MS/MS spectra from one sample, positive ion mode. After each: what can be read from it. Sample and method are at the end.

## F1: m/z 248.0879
70.0288 | 0.05 [C3H4NO+]; 74.0237 | 0.03
84.0813 | 1.00 [C5H10N+]; 87.0558 | 0.05 [C3H7N2O+]
88.0398 | 0.03; 101.1075 | 0.06 [C5H13N2+]
129.1023 | 0.27 [C6H13N2O+]; 130.0864 | 0.04
133.0608 | 0.09 [C4H9N2O3+]; 147.1130 | 0.07
185.0559 | 0.04 [C7H9N2O4+ (CH5NO2 lost)]; 202.0829 | 0.02
213.0505 | 0.02; 230.0776 | 0.03
230.1503 | 0.07; 231.0615 | 0.07 [C8H11N2O6+ (NH3 lost)]
231.1341 | 0.11; 248.0878 | 0.04 [precursor]
Interpretation: C8H14N3O6+; most likely C8H13N3O6 as [M+H]+. No structure assigned. tR 9.8 min. CE 30.
Chance of each structure for C8H13N3O6 [M+H]+: NC(=O)CC(NC(=O)CC(N)C(=O)O)C(=O)O 40%; aspartylasparagine, NC(=O)CC(NC(=O)C(N)CC(=O)O)C(=O)O 17%; Asn-Asp, NC(=O)CC(N)C(=O)NC(CC(=O)O)C(=O)O 6%; something else 37%

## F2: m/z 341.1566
70.0652 | 0.03; 83.0609 | 0.02
101.0712 | 0.02; 110.0713 | 1.00 [C5H8N3+]
122.0715 | 0.03; 129.0659 | 0.03
138.0664 | 0.05 [C6H8N3O+]; 150.0667 | 0.03
156.0770 | 0.06 [C6H10N3O2+]; 157.0810 | 0.03
167.0930 | 0.09 [C7H11N4O+]; 178.0611 | 0.02
195.0878 | 0.39 [C8H11N4O2+]; 209.1664 | 0.02
248.1145 | 0.09 [C11H14N5O2+ (C2H7NO3 lost)]; 266.1249 | 0.07 [C11H16N5O3+ (C2H5NO2 lost)]
323.1466 | 0.08 [C13H19N6O4+ (H2O lost)]; 341.1564 | 0.60 [precursor]
Interpretation: C13H21N6O5+; most likely C13H20N6O5 as [M+H]+. No structure assigned. tR 9.6 min. CE 30.
Chance of each structure for C13H20N6O5 [M+H]+: CC(NC(=O)CNC(=O)C(N)Cc1cnc[nH]1)C(=O)NCC(=O)O (in silico) 20%; something else 80%

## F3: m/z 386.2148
60.0559 | 0.03; 70.0652 | 0.27 [C4H8N+]
84.0811 | 0.02 [C5H10N+]; 110.0709 | 0.02 [C5H8N3+]
112.0869 | 0.02 [C5H10N3+]; 114.1028 | 0.02 [C5H12N3+]
115.0865 | 0.03 [C5H11N2O+]; 116.0705 | 0.04 [C5H10NO2+]
140.0819 | 0.03 [C6H10N3O+]; 158.0925 | 0.05 [C6H12N3O2+]
175.1191 | 0.18 [C6H15N4O2+]; 244.1660 | 0.04 [C11H22N3O3+]
255.1453 | 0.07 [C11H19N4O3+]; 293.1247 | 0.03 [C13H17N4O4+ (C2H11N3O lost)]
335.1353 | 0.03; 368.2065 | 0.03
369.1884 | 0.10 [C15H25N6O5+ (NH3 lost)]; 386.2143 | 1.00 [precursor]
Interpretation: C15H28N7O5+; most likely C15H27N7O5 as [M+H]+. No structure assigned. tR 9.6 min. CE 30.
Chance of each structure for C15H27N7O5 [M+H]+: asparagylprolylarginine, NC(=O)CC(N)C(=O)N1CCCC1C(=O)NC(CCCN=C(N)N)C(=O)O 44%; NCC(=O)NCC(=O)N1CCCC1C(=O)NC(CCCN=C(N)N)C(=O)O 6%; something else 50%

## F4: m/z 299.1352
84.0449 | 0.08 [C4H6NO+]; 102.0552 | 0.06 [C4H8NO2+]
109.0760 | 0.09 [C6H9N2+]; 110.0714 | 0.06 [C5H8N3+]
124.0871 | 0.78 [C6H10N3+]; 156.0769 | 0.09 [C6H10N3O2+]
157.0808 | 0.07; 170.0926 | 1.00 [C7H12N3O2+]
180.0771 | 0.07 [C8H10N3O2+]; 190.0976 | 0.13 [C10H12N3O+]
208.1091 | 0.04 [C10H14N3O2+ (C2H5NO3 lost)]; 218.0925 | 0.04
235.1192 | 0.25 [C11H15N4O2+ (CH2O2 + H2O lost)]; 253.1298 | 0.04
263.1140 | 0.39 [C12H15N4O3+ (2 H2O lost)]; 264.0976 | 0.04
281.1244 | 0.83 [C12H17N4O4+ (H2O lost)]; 299.1341 | 0.56 [precursor]
Interpretation: C12H19N4O5+; most likely C12H18N4O5 as [M+H]+. No structure assigned. Class: Carboxylic acids and derivatives. tR 9.5 min. CE 30.
Chance of each structure for C12H18N4O5 [M+H]+: Cn1cnc(CC(NC(=O)C(N)CCC(=O)O)C(=O)O)c1 (in silico) 22%; something else 78%

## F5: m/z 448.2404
60.0446 | 0.02 [C2H6NO+]; 70.0651 | 0.03 [C4H8N+]
72.0809 | 0.09 [C4H10N+]; 84.0813 | 0.17 [C5H10N+]
87.0557 | 0.03 [C3H7N2O+]; 114.0912 | 0.02 [C6H12NO+]
129.1023 | 0.16 [C6H13N2O+]; 130.0865 | 0.11 [C6H12NO2+]
147.1128 | 0.14 [C6H15N2O2+]; 159.1129 | 0.29 [C7H15N2O2+]
187.1084 | 0.04 [C8H15N2O3+]; 187.1434 | 0.05 [C9H19N2O2+]
226.1187 | 0.03 [C10H16N3O3+]; 244.1294 | 0.03 [C10H18N3O4+]
245.1134 | 0.02 [C10H17N2O5+]; 262.1397 | 0.24 [C10H20N3O5+]
301.1146 | 0.02 [C11H17N4O6+]; 448.2426 | 1.00 [precursor]
Interpretation: C18H34N5O8+; most likely C18H33N5O8 as [M+H]+. No structure assigned. tR 9.8 min. CE 30.
Chance of each structure for C18H33N5O8 [M+H]+: CC(C)C(NC(=O)C(N)CO)C(=O)NC(CC(=O)O)C(=O)NC(CCCCN)C(=O)O (in silico) 17%; something else 83%

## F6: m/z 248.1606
56.0498 | 0.04 [C3H6N+]; 74.0601 | 0.24
84.0450 | 0.04; 84.0813 | 1.00 [C5H10N+]
101.1075 | 0.10 [C5H13N2+]; 129.1022 | 0.55 [C6H13N2O+]
130.0864 | 0.28 [C6H12NO2+]; 133.0607 | 0.03
147.1130 | 0.35 [C6H15N2O2+]; 185.0561 | 0.02
185.1287 | 0.02; 187.1083 | 0.02
212.1403 | 0.03; 213.1233 | 0.03 [C10H17N2O3+ (H2O + NH3 lost)]
230.1502 | 0.18 [C10H20N3O3+ (H2O lost)]; 231.0611 | 0.02
231.1343 | 0.11 [C10H19N2O4+ (NH3 lost)]; 248.1606 | 0.97 [precursor]
Interpretation: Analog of Lysyl-serine (NCCCCC(N)C(=O)NC(CO)C(=O)O); mass difference +14.0157, +CH2. That gives C10H21N3O4 ([M+H]+). Probably one more CH2 (methylated form or homolog); the site is not known. The scaffold is a hypothesis. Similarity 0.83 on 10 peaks. tR 9.8 min. CE 30.

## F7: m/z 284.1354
83.0610 | 0.02; 84.0448 | 0.01
93.0451 | 0.01; 101.0710 | 0.01
110.0713 | 1.00 [C5H8N3+]; 130.0499 | 0.06 [C5H8NO3+]
138.0666 | 0.04; 147.0766 | 0.16 [C5H11N2O3+]
155.0929 | 0.05 [C6H11N4O+]; 156.0769 | 0.09 [C6H10N3O2+]
176.0822 | 0.01; 221.1037 | 0.03
239.1133 | 0.01; 248.1146 | 0.03
249.0986 | 0.12 [C11H13N4O3+ (H2O + NH3 lost)]; 266.1251 | 0.09 [C11H16N5O3+ (H2O lost)]
267.1095 | 0.03; 284.1354 | 0.46 [precursor]
Interpretation: C11H18N5O4+; most likely C11H17N5O4 as [M+H]+. No structure assigned. tR 9.8 min. CE 30.
Chance of each structure for C11H17N5O4 [M+H]+: Histidylglutamine, NC(=O)CCC(NC(=O)C(N)Cc1c[nH]cn1)C(=O)O 45%; something else 55%

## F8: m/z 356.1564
102.0553 | 0.05 [C4H8NO2+]; 110.0713 | 1.00 [C5H8N3+]
156.0771 | 0.07 [C6H10N3O2+]; 166.0613 | 0.11 [C7H8N3O2+]
176.0821 | 0.23 [C9H10N3O+]; 181.1083 | 0.08 [C8H13N4O+]
194.0925 | 0.08 [C9H12N3O2+]; 204.0771 | 0.08 [C10H10N3O2+]
209.1038 | 0.17 [C9H13N4O2+]; 221.1036 | 0.45 [C10H13N4O2+]
227.1139 | 0.24 [C9H15N4O3+]; 239.1139 | 0.08 [C10H15N4O3+]
249.0984 | 0.60 [C11H13N4O3+]; 250.0821 | 0.11 [C11H12N3O4+]
267.1088 | 0.54 [C11H15N4O4+ (C3H7NO2 lost)]; 320.1357 | 0.05 [C14H18N5O4+ (2 H2O lost)]
338.1458 | 0.55 [C14H20N5O5+ (H2O lost)]; 356.1561 | 0.63 [precursor]
Interpretation: C14H22N5O6+; most likely C14H21N5O6 as [M+H]+. No structure assigned. Class: Polypeptides. tR 9.6 min. CE 30.
Chance of each structure for C14H21N5O6 [M+H]+: CC(NC(=O)C(Cc1cnc[nH]1)NC(=O)C(N)CCC(=O)O)C(=O)O 50%; something else 50%

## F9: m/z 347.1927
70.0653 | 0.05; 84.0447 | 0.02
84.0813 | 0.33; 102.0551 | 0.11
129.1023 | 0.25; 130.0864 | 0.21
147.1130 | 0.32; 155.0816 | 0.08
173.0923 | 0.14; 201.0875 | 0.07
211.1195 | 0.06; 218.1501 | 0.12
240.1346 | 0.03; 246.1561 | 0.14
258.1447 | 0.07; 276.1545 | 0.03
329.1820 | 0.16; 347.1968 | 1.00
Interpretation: Unknown. tR 9.8 min. CE 30.

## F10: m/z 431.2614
70.0653 | 0.04 [C4H8N+]; 72.0808 | 0.09 [C4H10N+]
84.0813 | 0.17 [C5H10N+]; 115.0872 | 0.02 [C5H11N2O+]
129.1023 | 0.14 [C6H13N2O+]; 130.0864 | 0.07 [C6H12NO2+]
141.0658 | 0.05 [C6H9N2O2+]; 147.1130 | 0.11 [C6H15N2O2+]
158.0936 | 0.02; 169.0612 | 0.07 [C7H9N2O3+]
186.0875 | 0.18 [C7H12N3O3+]; 186.1238 | 0.06 [C8H16N3O2+]
214.1203 | 0.02; 218.1502 | 0.03 [C9H20N3O3+]
246.1813 | 0.06 [C11H24N3O3+]; 285.1564 | 0.03 [C12H21N4O4+]
414.2375 | 0.02; 431.2631 | 1.00 [precursor]
Interpretation: C18H35N6O6+; most likely C18H34N6O6 as [M+H]+. No structure assigned. Class: Polypeptides. tR 9.5 min. CE 30.
Chance of each structure for C18H34N6O6 [M+H]+: CC(C)C(NC(=O)C(CCC(N)=O)NC(=O)CN)C(=O)NC(CCCCN)C(=O)O (in silico) 15%; something else 85%

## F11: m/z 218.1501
84.0813 | 0.87 [C5H10N+]; 101.1076 | 0.10 [C5H13N2+]
129.1023 | 1.00 [C6H13N2O+ (C3H7NO2 lost)]; 130.0864 | 0.67 [C6H12NO2+ (C3H8N2O lost)]
147.1129 | 0.90 [C6H15N2O2+ (C3H5NO lost)]; 155.1180 | 0.05 [C8H15N2O+ (CH5NO2 lost)]
183.1134 | 0.05 [C9H15N2O2+ (H2O + NH3 lost)]; 200.1397 | 0.15 [C9H18N3O2+ (H2O lost)]
201.1237 | 0.13 [C9H17N2O3+ (NH3 lost)]; 218.1502 | 0.79 [precursor]
Interpretation: Ion formula C9H20N3O3+; adduct and structure open. Class: Carboxylic acids and derivatives. tR 9.7 min. CE 30.

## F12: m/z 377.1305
70.0290 | 0.18 [C3H4NO+]; 74.0238 | 0.08 [C2H4NO2+]
84.0449 | 0.24 [C4H6NO+]; 87.0557 | 0.17 [C3H7N2O+]
88.0398 | 0.07 [C3H6NO2+]; 102.0551 | 0.35 [C4H8NO2+]
130.0504 | 0.09 [C5H8NO3+]; 133.0609 | 1.00 [C4H9N2O3+]
182.0451 | 0.17 [C8H8NO4+]; 199.0719 | 0.12 [C8H11N2O4+]
217.0822 | 0.39 [C8H13N2O5+]; 227.0671 | 0.09 [C9H11N2O5+]
244.0928 | 0.28 [C9H14N3O5+]; 245.0771 | 0.53 [C9H13N2O6+]
324.0827 | 0.07 [C13H14N3O7+ (2 H2O + NH3 lost)]; 359.1208 | 0.07 [C13H19N4O8+ (H2O lost)]
360.1048 | 0.09 [C13H18N3O9+ (NH3 lost)]; 377.1285 | 0.15 [precursor]
Interpretation: C13H21N4O9+; most likely C13H20N4O9 as [M+H]+. No structure assigned. tR 9.7 min. CE 30.
Chance of each structure for C13H20N4O9 [M+H]+: Asp-Glu-Asn, NC(=O)CC(NC(=O)C(CCC(=O)O)NC(=O)C(N)CC(=O)O)C(=O)O 46%; Glu-Asp-Asn, NC(=O)CC(NC(=O)C(CC(=O)O)NC(=O)C(N)CCC(=O)O)C(=O)O 3%; something else 51%

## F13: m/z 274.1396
81.0341 | 0.06 [C5H5O+]; 81.0453 | 0.02
83.0609 | 0.04 [C4H7N2+]; 95.0606 | 0.21 [C5H7N2+]
96.0445 | 0.02; 108.0559 | 0.03
112.0869 | 0.27 [C5H10N3+]; 122.0714 | 0.02
124.0869 | 0.03; 154.0977 | 0.11 [C7H12N3O+]
178.0972 | 0.02; 190.0976 | 0.54 [C10H12N3O+ (CH8O4 lost)]
194.0926 | 0.03; 202.0978 | 0.05 [C11H12N3O+ (H8O4 lost)]
220.1084 | 0.14 [C11H14N3O2+ (3 H2O lost)]; 238.1187 | 1.00 [C11H16N3O3+ (2 H2O lost)]
256.1293 | 0.21 [C11H18N3O4+ (H2O lost)]; 274.1398 | 0.69 [precursor]
Interpretation: C11H20N3O5+; most likely C11H19N3O5 as [M+H]+. No structure assigned. tR 9.5 min. CE 30.
Chance of each structure for C11H19N3O5 [M+H]+: O=CC(NCCc1c[nH]cn1)C(O)C(O)C(O)CO (in silico) 8%; O=C(CNCCc1cnc[nH]1)C(O)C(O)C(O)CO (in silico) 5%; something else 87%

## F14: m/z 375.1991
60.0559 | 0.05; 70.0652 | 0.10 [C4H8N+]
72.0808 | 0.03 [C4H10N+]; 84.0448 | 0.02 [C4H6NO+]
102.0551 | 0.05 [C4H8NO2+]; 112.0869 | 0.03 [C5H10N3+]
115.0867 | 0.02 [C5H11N2O+]; 116.0706 | 0.07 [C5H10NO2+]
155.0816 | 0.03 [C7H11N2O2+]; 158.0925 | 0.07 [C6H12N3O2+]
173.0925 | 0.08 [C7H13N2O3+]; 175.1192 | 0.26 [C6H15N4O2+]
201.0868 | 0.02 [C8H13N2O4+]; 246.1566 | 0.03 [C9H20N5O3+]
269.1244 | 0.03 [C11H17N4O4+]; 340.1617 | 0.04 [C14H22N5O5+ (H2O + NH3 lost)]
358.1731 | 0.02 [C14H24N5O6+ (NH3 lost)]; 375.1980 | 1.00 [precursor]
Interpretation: C14H27N6O6+; most likely C14H26N6O6 as [M+H]+. No structure assigned. tR 9.7 min. CE 30.

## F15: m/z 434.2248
60.0559 | 0.02; 70.0652 | 0.13 [C4H8N+]
112.0868 | 0.05 [C5H10N3+]; 175.1193 | 0.03 [C6H15N4O2+]
211.1080 | 0.04 [C10H15N2O3+]; 214.1078 | 0.03 [C10H16NO4+]
232.1182 | 0.08 [C10H18NO5+]; 257.1599 | 0.02
272.1719 | 0.06 [C11H22N5O3+]; 314.1818 | 0.05
321.1558 | 0.02 [C15H21N4O4+]; 326.1827 | 0.05 [C14H24N5O4+]
337.1722 | 0.08 [C12H25N4O7+ (C5H7NO lost)]; 339.1557 | 0.07 [C16H23N2O6+ (CH9N3O2 lost)]
381.1753 | 0.02; 398.2035 | 0.07 [C17H28N5O6+ (2 H2O lost)]
416.2145 | 0.03 [C17H30N5O7+ (H2O lost)]; 434.2247 | 1.00 [precursor]
Interpretation: C17H32N5O8+; most likely C17H31N5O8 as [M+H]+. No structure assigned. tR 9.7 min. CE 30.

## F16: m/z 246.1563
60.0559 | 0.08; 70.0652 | 0.12 [C4H8N+]
72.0807 | 0.01 [C4H10N+]; 112.0869 | 0.03 [C5H10N3+]
114.0663 | 0.08 [C4H8N3O+]; 115.0867 | 0.03 [C5H11N2O+]
116.0707 | 0.05 [C5H10NO2+]; 130.0977 | 0.01 [C5H12N3O+]
157.1087 | 0.01 [C6H13N4O+ (C3H7NO2 lost)]; 158.0927 | 0.11 [C6H12N3O2+ (C3H8N2O lost)]
175.1192 | 0.25 [C6H15N4O2+ (C3H5NO lost)]; 186.1240 | 0.02 [C8H16N3O2+ (CH4N2O lost)]
187.1076 | 0.04 [C8H15N2O3+ (CH5N3 lost)]; 211.1192 | 0.03 [C9H15N4O2+ (H2O + NH3 lost)]
212.1033 | 0.01; 228.1452 | 0.01 [C9H18N5O2+ (H2O lost)]
229.1298 | 0.08 [C9H17N4O3+ (NH3 lost)]; 246.1562 | 1.00 [precursor]
Interpretation: Level 3: related to the [M+H]+ ion of 2-(2-amino-5-carbamimidamidopentanamido)-3-methylpentanoic acid, CCC(C)C(NC(=O)C(N)CCCN=C(N)N)C(=O)O, with -C3H6 (-42.0470 Da). Formula C9H19N5O3, [M+H]+. The formula is firmer than the structure. tR 9.5 min. CE 30.

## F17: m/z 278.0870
88.0397 | 0.17 [C3H6NO2+]; 97.0286 | 0.29 [C5H5O2+]
112.0392 | 0.10 [C5H6NO2+]; 127.0391 | 0.15 [C6H7O3+]
128.0343 | 0.13 [C5H6NO3+]; 128.0706 | 0.13 [C6H10NO2+]
134.0449 | 0.45 [C4H8NO4+]; 143.0578 | 0.18
146.0449 | 0.21 [C5H8NO4+]; 166.0502 | 0.12 [C8H8NO3+]
194.0451 | 0.17 [C9H8NO4+ (CH8O4 lost)]; 212.0555 | 0.41 [C9H10NO5+ (CH6O3 lost)]
232.0818 | 0.12 [C9H14NO6+ (CH2O2 lost)]; 232.1183 | 0.09
242.1022 | 0.23; 260.0772 | 1.00 [C10H14NO7+ (H2O lost)]
260.1132 | 0.80; 278.0876 | 0.69 [precursor]
Interpretation: Ion formula C10H16NO8+; adduct and structure open. tR 9.5 min. CE 30.

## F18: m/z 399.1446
56.0498 | 0.06 [C3H6N+]; 61.0109 | 0.03 [C2H5S+]
69.0337 | 0.01 [C4H5O+]; 71.0854 | 0.01
74.0237 | 0.02 [C2H4NO2+]; 74.0601 | 0.03 [C3H8NO+]
97.0287 | 0.33 [C5H5O2+]; 102.0551 | 0.22 [C4H8NO2+]
110.0713 | 0.04; 129.0545 | 0.01
136.0620 | 0.46 [C5H6N5+ protonated adenine]; 145.0321 | 0.02 [C6H9O2S+]
156.0772 | 0.02; 163.0428 | 0.02 [C6H11O3S+]
250.0936 | 1.00 [C10H12N5O3+ (piece *CC1OC(n2cnc3c(N)ncnc32)C(O)C1O)]; 264.0901 | 0.06 [C10H18NO5S+ (piece *C1OC(C[S+](C)CCC(N)C(=O)[O-])C(O)C1O)]
298.0970 | 0.23 [C11H16N5O3S+]; 399.1452 | 0.03 [precursor]
Interpretation: Neutral formula C15H22N6O5S ([M+H]+); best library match S-adenosyl-L-methionine, SMILES C[S+](CCC(N)C(=O)[O-])CC1OC(n2cnc3c(N)ncnc32)C(O)C1O. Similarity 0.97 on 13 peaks. tR 9.8 min. CE 30.

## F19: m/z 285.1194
83.0610 | 0.02; 93.0452 | 0.01
110.0713 | 1.00 [C5H8N3+]; 138.0664 | 0.05 [C6H8N3O+]
156.0770 | 0.07 [C6H10N3O2+]; 176.0820 | 0.01
194.0920 | 0.01 [C9H12N3O2+ (C2H5NO3 lost)]; 221.1034 | 0.02 [C10H13N4O2+ (CH2O2 + H2O lost)]
239.1143 | 0.03 [C10H15N4O3+ (CH2O2 lost)]; 249.0980 | 0.04 [C11H13N4O3+ (2 H2O lost)]
267.1089 | 0.11 [C11H15N4O4+ (H2O lost)]; 285.1192 | 0.45 [precursor]
Interpretation: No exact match. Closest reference: Histidylserine, NC(Cc1c[nH]cn1)C(=O)NC(CO)C(=O)O ([M+H]+ 243.1088), shifted by +42.0106 (+C2H2O). That gives C11H16N4O5 ([M+H]+). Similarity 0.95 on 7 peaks. tR 9.5 min. CE 30.

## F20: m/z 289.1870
84.0813 | 0.29 [C5H10N+]; 85.0286 | 0.02
97.0287 | 0.01; 101.1075 | 0.02 [C5H13N2+]
115.0866 | 0.21 [C5H11N2O+]; 127.0395 | 0.03 [C6H7O3+]
129.1023 | 0.46 [C6H13N2O+]; 130.0864 | 0.29 [C6H12NO2+]
143.0816 | 0.09 [C6H11N2O2+]; 145.0502 | 0.01
147.1130 | 0.50 [C6H15N2O2+]; 155.1182 | 0.01
183.1131 | 0.01; 200.1394 | 0.08 [C9H18N3O2+ (C3H7NO2 lost)]
201.1230 | 0.02 [C9H17N2O3+ (C3H8N2O lost)]; 218.1502 | 0.18 [C9H20N3O3+ (C3H5NO lost)]
254.1498 | 0.02; 289.1872 | 1.00 [precursor]
Interpretation: Ion formula C12H25N4O4+; adduct and structure open. tR 9.6 min. CE 30.

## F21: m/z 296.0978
69.0336 | 0.04; 88.0397 | 0.08 [C3H6NO2+]
97.0286 | 0.12 [C5H5O2+]; 116.0342 | 0.05 [C4H6NO3+]
127.0390 | 0.08 [C6H7O3+]; 128.0343 | 0.07 [C5H6NO3+]
134.0449 | 0.30 [C4H8NO4+]; 143.0580 | 0.09
146.0448 | 0.14 [C5H8NO4+]; 161.0682 | 0.04
166.0500 | 0.05 [C8H8NO3+]; 194.0451 | 0.09 [C9H8NO4+]
200.0553 | 0.03; 212.0556 | 0.21 [C9H10NO5+ (CH8O4 lost)]
214.0721 | 0.04; 232.0818 | 0.07 [C9H14NO6+ (CH2O2 + H2O lost)]
260.0766 | 0.62 [C10H14NO7+ (2 H2O lost)]; 278.0870 | 1.00 [C10H16NO8+ (H2O lost)]
Interpretation: C10H18NO9+; most likely C10H17NO9 as [M+H]+. No structure assigned. tR 9.6 min. CE 30.
Chance of each structure for C10H17NO9 [M+H]+: O=C(O)CC(NCC(=O)C(O)C(O)C(O)CO)C(=O)O 27%; O=C(O)CC(NCC1(O)OC(CO)C(O)C1O)C(=O)O 6%; something else 67%

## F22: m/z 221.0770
56.0499 | 0.01; 60.0447 | 0.54 [C2H6NO+]
70.0288 | 0.55 [C3H4NO+]; 72.0809 | 0.04 [C4H10N+]
74.0237 | 0.35 [C2H4NO2+]; 84.0449 | 0.08 [C4H6NO+]
88.0398 | 0.22 [C3H6NO2+]; 106.0500 | 1.00 [C3H8NO3+]
116.0341 | 0.04; 129.0659 | 0.04 [C5H9N2O2+ (C2H4O4 lost)]
130.0500 | 0.65 [C5H8NO3+ (C2H5NO3 lost)]; 134.0450 | 0.04
140.0343 | 0.02; 157.0609 | 0.10 [C6H9N2O3+ (CH2O2 + H2O lost)]
175.0715 | 0.32 [C6H11N2O4+ (CH2O2 lost)]; 186.0399 | 0.12 [C7H8NO5+ (H2O + NH3 lost)]
203.0663 | 0.52 [C7H11N2O5+ (H2O lost)]; 221.0771 | 0.24 [precursor]
Interpretation: C7H13N2O6+; most likely C7H12N2O6 as [M+H]+. No structure assigned. tR 9.5 min. CE 30.
Chance of each structure for C7H12N2O6 [M+H]+: beta-Aspartylserine, NC(CC(=O)NC(CO)C(=O)O)C(=O)O 37%; Asp-Ser, NC(CC(=O)O)C(=O)NC(CO)C(=O)O 4%; something else 59%

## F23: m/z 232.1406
60.0559 | 0.07; 70.0652 | 0.15 [C4H8N+]
72.0807 | 0.01 [C4H10N+]; 100.0508 | 0.11 [C3H6N3O+]
112.0870 | 0.03 [C5H10N3+]; 115.0866 | 0.05 [C5H11N2O+]
116.0707 | 0.12 [C5H10NO2+]; 129.1019 | 0.01 [C6H13N2O+]
140.0820 | 0.01 [C6H10N3O+ (C2H8N2O2 lost)]; 158.0926 | 0.13 [C6H12N3O2+ (C2H6N2O lost)]
172.1085 | 0.06 [C7H14N3O2+ (CH4N2O lost)]; 173.0924 | 0.09 [C7H13N2O3+ (CH5N3 lost)]
175.1192 | 0.11 [C6H15N4O2+ (C2H3NO lost)]; 197.1040 | 0.03 [C8H13N4O2+ (H2O + NH3 lost)]
198.0872 | 0.03; 214.1301 | 0.02 [C8H16N5O2+ (H2O lost)]
215.1143 | 0.11 [C8H15N4O3+ (NH3 lost)]; 232.1407 | 1.00 [precursor]
Interpretation: Ion formula C8H18N5O3+; adduct and structure open. Class: Carboxylic acids and derivatives. tR 9.8 min. CE 30.

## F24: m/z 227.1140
83.0608 | 0.01; 95.0607 | 0.02
110.0713 | 0.38 [C5H8N3+]; 136.0873 | 0.05 [C7H10N3+ (C2H5NO3 lost)]
138.0665 | 0.01; 156.0770 | 1.00 [C6H10N3O2+ (C3H5NO lost)]
164.0820 | 0.02; 165.1135 | 0.02
166.0613 | 0.06 [C7H8N3O2+ (C2H7NO lost)]; 181.1087 | 0.09 [C8H13N4O+ (CH2O2 lost)]
192.0770 | 0.06 [C9H10N3O2+ (H2O + NH3 lost)]; 209.1035 | 0.25 [C9H13N4O2+ (H2O lost)]
227.1141 | 0.38 [precursor]
Interpretation: Ion formula C9H15N4O3+; adduct and structure open. tR 9.5 min. CE 30.

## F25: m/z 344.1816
56.0499 | 0.02; 70.0653 | 0.01
72.0808 | 0.02; 84.0813 | 0.87 [C5H10N+]
86.0970 | 0.02; 125.0707 | 0.02
129.1018 | 0.01; 130.0864 | 0.52 [C6H12NO2+]
137.0712 | 0.03 [C7H9N2O+]; 179.0811 | 0.02
197.0923 | 0.02; 215.1028 | 0.09 [C9H15N2O4+]
241.2359 | 0.01; 254.1548 | 0.01
299.1611 | 0.03; 344.1820 | 1.00 [precursor]
Interpretation: Tentative composition C15H26N3O6+. Class: Carboxylic acids and derivatives. tR 9.8 min. CE 30.

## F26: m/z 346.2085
84.0813 | 0.18 [C5H10N+]; 101.0711 | 0.11 [C4H9N2O+]
101.1075 | 0.02 [C5H13N2+]; 115.0865 | 0.01 [C5H11N2O+]
129.0659 | 0.13 [C5H9N2O2+]; 129.1022 | 0.22 [C6H13N2O+]
130.0864 | 0.11 [C6H12NO2+]; 147.1129 | 0.19 [C6H15N2O2+]
155.0818 | 0.03 [C7H11N2O2+]; 179.0555 | 0.01 [C7H7N4O2+]
200.1046 | 0.02; 200.1399 | 0.04 [C9H18N3O2+]
201.1237 | 0.01 [C9H17N2O3+]; 204.1345 | 0.02 [C8H18N3O3+]
218.1502 | 0.12 [C9H20N3O3+]; 289.1886 | 0.02
311.1728 | 0.02; 346.2086 | 1.00 [precursor]
Interpretation: C14H28N5O5+; most likely C14H27N5O5 as [M+H]+. No structure assigned. tR 9.7 min. CE 30.
Chance of each structure for C14H27N5O5 [M+H]+: CC(N)C(=O)NCC(=O)NC(C)C(=O)NC(CCCCN)C(=O)O (in silico) 18%; something else 82%

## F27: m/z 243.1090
83.0608 | 0.01; 93.0449 | 0.01
110.0712 | 1.00 [C5H8N3+]; 138.0665 | 0.04
152.0819 | 0.01; 156.0768 | 0.05 [C6H10N3O2+ (C3H5NO2 lost)]
197.1037 | 0.01; 225.0983 | 0.22 [C9H13N4O3+ (H2O lost)]
243.1089 | 0.28 [precursor]
Interpretation: Ion formula C9H15N4O4+; adduct and structure open. tR 9.8 min. CE 30.

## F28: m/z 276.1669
60.0559 | 0.06; 70.0652 | 0.13 [C4H8N+]
74.0601 | 0.07 [C3H8NO+]; 84.0813 | 0.02 [C5H10N+]
100.0508 | 0.03; 112.0869 | 0.03 [C5H10N3+]
115.0866 | 0.04 [C5H11N2O+]; 116.0707 | 0.05 [C5H10NO2+]
144.0768 | 0.03 [C5H10N3O2+]; 158.0926 | 0.08 [C6H12N3O2+]
173.0918 | 0.02; 175.1192 | 0.21 [C6H15N4O2+]
217.1186 | 0.02 [C9H17N2O4+ (CH5N3 lost)]; 232.1408 | 0.05
241.1298 | 0.02 [C10H17N4O3+ (H2O + NH3 lost)]; 258.1571 | 0.02 [C10H20N5O3+ (H2O lost)]
259.1407 | 0.06 [C10H19N4O4+ (NH3 lost)]; 276.1668 | 1.00 [precursor]
Interpretation: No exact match. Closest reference: Valylarginine, CC(C)C(N)C(=O)NC(CCCN=C(N)N)C(=O)O ([M+H]+ 274.1874), shifted by +1.9793 (+O -CH2). Formula C10H21N5O4, [M+H]+. The formula is firmer than the structure. tR 9.7 min. CE 30.

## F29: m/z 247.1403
60.0559 | 0.05; 70.0652 | 0.46 [C4H8N+]
90.0554 | 0.05; 112.0870 | 0.04 [C5H10N3+]
114.0663 | 0.09; 115.0866 | 0.10 [C5H11N2O+]
116.0706 | 0.38 [C5H10NO2+]; 132.0769 | 0.18 [C4H10N3O2+]
133.0972 | 0.12 [C5H13N2O2+]; 158.0927 | 0.13 [C6H12N3O2+ (C3H7NO2 lost)]
159.0769 | 0.11; 159.0958 | 0.04
175.1191 | 0.07; 176.1229 | 0.13
202.1188 | 0.10 [C8H16N3O3+ (CH3NO lost)]; 229.1295 | 0.07 [C9H17N4O3+ (H2O lost)]
230.1342 | 0.06; 247.1402 | 1.00 [precursor]
Interpretation: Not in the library, but it fragments like Targinine (CN=C(N)NCCCC(N)C(=O)O) offset by +58.0055 = +C2H2O2. Formula C9H18N4O4, [M+H]+. The formula is firmer than the structure. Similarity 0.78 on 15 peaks. tR 9.6 min. CE 30.

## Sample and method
Mass spectrometer: Thermo Q Exactive HF hybrid Orbitrap
Run type: pooled QC
Run details: material: Feces; chromatography: HILIC; XBridge BEH Amide (100 x 2.1mm,2.5um)
Project: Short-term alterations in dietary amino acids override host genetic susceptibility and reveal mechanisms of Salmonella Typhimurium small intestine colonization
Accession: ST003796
